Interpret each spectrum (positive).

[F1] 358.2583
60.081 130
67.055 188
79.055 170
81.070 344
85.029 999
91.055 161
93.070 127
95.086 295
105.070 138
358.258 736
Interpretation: CAR 12:1;O, C19H35NO5, [M+H]+; acylcarnitine by its class-specific fragments. Retention 155 s.
Assigned peaks: 358.258 C19H36NO5+ (precursor); 105.070 C8H9+; 95.086 C7H11+; 93.070 C7H9+; 91.055 C7H7+; 85.029 C4H5O2+; 81.070 C6H9+; 79.055 C6H7+; 67.055 C5H7+; 60.081 C3H10N+

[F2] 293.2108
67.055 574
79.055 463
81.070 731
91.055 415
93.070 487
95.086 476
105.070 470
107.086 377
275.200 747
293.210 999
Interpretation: Composition C18H29O3+; not identified further. Likely class: Fatty Acyls. (p = 1.00). Retention 155 s.
Assigned peaks: 293.210 C18H29O3+ (precursor); 275.200 C18H27O2+ (H2O lost); 107.086 C8H11+; 105.070 C8H9+; 95.086 C7H11+; 93.070 C7H9+; 91.055 C7H7+; 81.070 C6H9+; 79.055 C6H7+; 67.055 C5H7+

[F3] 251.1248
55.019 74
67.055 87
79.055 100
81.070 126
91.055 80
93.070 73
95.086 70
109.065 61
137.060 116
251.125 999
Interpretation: Composition C12H20NaO4+; not identified further. This ion alone may not settle the call. (p = 0.97). Retention 156 s.
Assigned peaks: 251.125 C12H20NaO4+ (precursor); 137.060 C8H9O2+; 109.065 C7H9O+; 95.086 C7H11+; 93.070 C7H9+; 91.055 C7H7+; 81.070 C6H9+; 79.055 C6H7+; 67.055 C5H7+; 55.019 C3H3O+

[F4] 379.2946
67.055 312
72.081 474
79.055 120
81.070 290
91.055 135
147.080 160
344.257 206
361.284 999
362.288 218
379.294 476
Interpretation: C22H39N2O3+; most likely C22H38N2O3 as [M+H]+. No structure assigned. (p = 0.72). Retention 156 s.
Assigned peaks: 379.294 C22H39N2O3+ (precursor); 361.284 C22H37N2O2+ (H2O lost); 147.080 C10H11O+; 91.055 C7H7+; 81.070 C6H9+; 79.055 C6H7+; 72.081 C4H10N+; 67.055 C5H7+

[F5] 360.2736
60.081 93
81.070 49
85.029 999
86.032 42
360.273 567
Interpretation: Lipid: CAR 12:0;O (C19H37NO5, [M+H]+). Only the carbons, unsaturation and extra oxygens of the chain are known. Retention 157 s.
Assigned peaks: 360.273 C19H38NO5+ (precursor); 85.029 C4H5O2+; 81.070 C6H9+; 60.081 C3H10N+

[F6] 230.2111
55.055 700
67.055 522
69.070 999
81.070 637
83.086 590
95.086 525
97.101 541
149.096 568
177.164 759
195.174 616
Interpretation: Composition C13H28NO2+; not identified further. Likely class: Fatty Acyls. (p = 0.99). Retention 158 s.
Assigned peaks: 195.174 C13H23O+ (H2O + NH3 lost); 177.164 C13H21+ (2 H2O + NH3 lost); 97.101 C7H13+; 95.086 C7H11+; 83.086 C6H11+; 81.070 C6H9+; 69.070 C5H9+; 67.055 C5H7+; 55.055 C4H7+

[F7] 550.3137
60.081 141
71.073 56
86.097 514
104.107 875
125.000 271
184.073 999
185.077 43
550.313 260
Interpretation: Composition C26H49NO9P+; not identified further. Likely class: Glycerophospholipids. (p = 0.93). Retention 160 s.
Assigned peaks: 550.313 C26H49NO9P+ (precursor); 184.073 C5H15NO4P+; 125.000 C2H6O4P+; 104.107 C5H14NO+; 86.097 C5H12N+; 60.081 C3H10N+

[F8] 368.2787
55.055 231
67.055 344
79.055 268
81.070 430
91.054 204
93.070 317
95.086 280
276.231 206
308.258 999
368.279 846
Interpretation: Composition C21H38NO4+; not identified further. (p = 0.98). Retention 160 s.
Assigned peaks: 368.279 C21H38NO4+ (precursor); 308.258 C19H34NO2+ (C2H4O2 lost); 276.231 C18H30NO+ (C3H8O3 lost); 95.086 C7H11+; 93.070 C7H9+; 91.054 C7H7+; 81.070 C6H9+; 79.055 C6H7+; 67.055 C5H7+; 55.055 C4H7+

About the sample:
Organism: Mus musculus
Instrument: Q Exactive Plus
Preparation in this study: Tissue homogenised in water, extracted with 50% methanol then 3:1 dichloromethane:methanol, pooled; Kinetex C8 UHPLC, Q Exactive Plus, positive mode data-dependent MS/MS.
Sample: strain: C3H/HeJ; material: oesophagus; health: acute Chagas disease; method: C8 column, positive mode, Q Exactive Plus; time: 17 days after infection; treatment: infected, vehicle (water)
Title: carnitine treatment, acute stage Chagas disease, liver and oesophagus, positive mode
